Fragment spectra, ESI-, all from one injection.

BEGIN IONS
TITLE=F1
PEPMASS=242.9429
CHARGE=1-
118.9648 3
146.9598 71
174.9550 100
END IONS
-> Unknown. Elutes at 9.8 min.

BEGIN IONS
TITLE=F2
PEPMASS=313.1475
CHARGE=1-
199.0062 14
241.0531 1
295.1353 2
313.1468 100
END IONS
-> C16H25O4S-; most likely C16H26O4S as [M-H]-. No structure assigned. Confidence 0.96. Elutes at 10.1 min.
Fragment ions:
199.0062: C8H7O4S-
241.0531: C11H13O4S-
295.1353: C16H23O3S-
313.1468: C16H25O4S- (precursor)

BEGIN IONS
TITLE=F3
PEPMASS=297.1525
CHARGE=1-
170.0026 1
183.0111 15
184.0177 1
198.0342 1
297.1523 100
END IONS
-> C16H25O3S-; most likely C16H26O3S as [M-H]-. No structure assigned. Class: Benzene and substituted derivatives. Confidence 1.00. Elutes at 10.6 min.
Candidates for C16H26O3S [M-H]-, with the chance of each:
4-decan-3-ylbenzenesulfonic acid, CCCCCCCC(CC)c1ccc(S(=O)(=O)O)cc1, p=0.19
4-decan-2-ylbenzenesulfonic acid, CCCCCCCCC(C)c1ccc(S(=O)(=O)O)cc1, p=0.07
4-decylbenzenesulfonic acid, CCCCCCCCCCc1ccc(S(=O)(=O)O)cc1, p=0.05
4-decan-5-ylbenzenesulfonic acid, CCCCCC(CCCC)c1ccc(S(=O)(=O)O)cc1, p=0.04
C10-LAS, CCCCCCC(CCC)c1ccc(S(=O)(=O)O)cc1, p=0.04
none of these, p=0.61
Fragment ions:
183.0111: C8H7O3S-
297.1523: C16H25O3S- (precursor)

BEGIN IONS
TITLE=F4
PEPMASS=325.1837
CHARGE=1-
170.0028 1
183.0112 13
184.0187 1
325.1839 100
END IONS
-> C18H29O3S-; most likely C18H30O3S as [M-H]-. No structure assigned. Confidence 0.99. Elutes at 10.6 min.
Candidates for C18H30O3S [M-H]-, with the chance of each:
4-dodecan-6-ylbenzenesulfonic acid, CCCCCCC(CCCCC)c1ccc(S(=O)(=O)O)cc1, p=0.24
4-dodecan-3-ylbenzenesulfonic acid, CCCCCCCCCC(CC)c1ccc(S(=O)(=O)O)cc1, p=0.13
4-dodecan-5-ylbenzenesulfonic acid, CCCCCCCC(CCCC)c1ccc(S(=O)(=O)O)cc1, p=0.11
Dodecylbenzenesulfonic acid, CCCCCCCCCCCCc1ccc(S(=O)(=O)O)cc1, p=0.05
4-dodecan-4-ylbenzenesulfonic acid, CCCCCCCCC(CCC)c1ccc(S(=O)(=O)O)cc1, p=0.04
none of these, p=0.43
Fragment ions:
183.0112: C8H7O3S-
325.1839: C18H29O3S- (precursor)

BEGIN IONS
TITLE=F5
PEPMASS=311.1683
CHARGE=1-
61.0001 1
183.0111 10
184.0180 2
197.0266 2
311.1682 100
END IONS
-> C17H27O3S-; most likely C17H28O3S as [M-H]-. No structure assigned. Confidence 0.99. Elutes at 10.6 min.
Candidates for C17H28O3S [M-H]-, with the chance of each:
4-undecan-3-ylbenzenesulfonic acid, CCCCCCCCC(CC)c1ccc(S(=O)(=O)O)cc1, p=0.13
4-undecan-6-ylbenzenesulfonic acid, CCCCCC(CCCCC)c1ccc(S(=O)(=O)O)cc1, p=0.11
C11-LAS, CCCCCCC(CCCC)c1ccc(S(=O)(=O)O)cc1, p=0.07
4-undecan-2-ylbenzenesulfonic acid, CCCCCCCCCC(C)c1ccc(S(=O)(=O)O)cc1, p=0.07
none of these, p=0.62
Fragment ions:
183.0111: C8H7O3S-
197.0266: C9H9O3S-
311.1682: C17H27O3S- (precursor)

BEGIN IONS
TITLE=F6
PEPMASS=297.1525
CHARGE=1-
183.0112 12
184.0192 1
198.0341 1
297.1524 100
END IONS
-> C16H25O3S-; most likely C16H26O3S as [M-H]-. No structure assigned. Confidence 1.00. Elutes at 10.7 min.
Candidates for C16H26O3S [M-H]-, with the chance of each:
4-decan-3-ylbenzenesulfonic acid, CCCCCCCC(CC)c1ccc(S(=O)(=O)O)cc1, p=0.19
4-decan-2-ylbenzenesulfonic acid, CCCCCCCCC(C)c1ccc(S(=O)(=O)O)cc1, p=0.07
4-decylbenzenesulfonic acid, CCCCCCCCCCc1ccc(S(=O)(=O)O)cc1, p=0.05
4-decan-5-ylbenzenesulfonic acid, CCCCCC(CCCC)c1ccc(S(=O)(=O)O)cc1, p=0.04
C10-LAS, CCCCCCC(CCC)c1ccc(S(=O)(=O)O)cc1, p=0.04
none of these, p=0.61
Fragment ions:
183.0112: C8H7O3S-
297.1524: C16H25O3S- (precursor)

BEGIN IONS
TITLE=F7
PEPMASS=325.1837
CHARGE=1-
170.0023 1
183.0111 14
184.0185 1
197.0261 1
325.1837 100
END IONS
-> C18H29O3S-; most likely C18H30O3S as [M-H]-. No structure assigned. Class: Benzene and substituted derivatives. Confidence 1.00. Elutes at 10.8 min.
Candidates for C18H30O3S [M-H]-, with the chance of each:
4-dodecan-3-ylbenzenesulfonic acid, CCCCCCCCCC(CC)c1ccc(S(=O)(=O)O)cc1, p=0.17
4-dodecan-6-ylbenzenesulfonic acid, CCCCCCC(CCCCC)c1ccc(S(=O)(=O)O)cc1, p=0.12
4-dodecan-2-ylbenzenesulfonic acid, CCCCCCCCCCC(C)c1ccc(S(=O)(=O)O)cc1, p=0.06
Dodecylbenzenesulfonic acid, CCCCCCCCCCCCc1ccc(S(=O)(=O)O)cc1, p=0.05
none of these, p=0.60
Fragment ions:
183.0111: C8H7O3S-
197.0261: C9H9O3S-
325.1837: C18H29O3S- (precursor)

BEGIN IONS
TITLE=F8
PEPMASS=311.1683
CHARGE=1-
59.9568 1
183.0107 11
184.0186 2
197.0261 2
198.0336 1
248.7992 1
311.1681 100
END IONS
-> C17H27O3S-; most likely C17H28O3S as [M-H]-. No structure assigned. Confidence 0.98. Elutes at 10.8 min.
Candidates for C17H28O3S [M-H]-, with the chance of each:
4-undecan-3-ylbenzenesulfonic acid, CCCCCCCCC(CC)c1ccc(S(=O)(=O)O)cc1, p=0.13
4-undecan-6-ylbenzenesulfonic acid, CCCCCC(CCCCC)c1ccc(S(=O)(=O)O)cc1, p=0.11
C11-LAS, CCCCCCC(CCCC)c1ccc(S(=O)(=O)O)cc1, p=0.07
4-undecan-2-ylbenzenesulfonic acid, CCCCCCCCCC(C)c1ccc(S(=O)(=O)O)cc1, p=0.07
none of these, p=0.62
Fragment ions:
183.0107: C8H7O3S-
184.0186: C8H8O3S-•
197.0261: C9H9O3S-
311.1681: C17H27O3S- (precursor)

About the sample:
Source: Homo sapiens
Acquired on: Thermo Q Exactive HF hybrid Orbitrap
Preparation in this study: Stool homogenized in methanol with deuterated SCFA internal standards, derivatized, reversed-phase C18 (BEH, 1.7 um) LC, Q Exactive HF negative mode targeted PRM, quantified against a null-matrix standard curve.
Sample: method: reversed phase C18, negative mode, targeted PRM, derivatized SCFA; material: stool; time: mid-childhood; clinical group: no peanut allergy; chromatography: Reversed phase; Acquity BEH C18 (150 x 2mm, 1.7um)
Data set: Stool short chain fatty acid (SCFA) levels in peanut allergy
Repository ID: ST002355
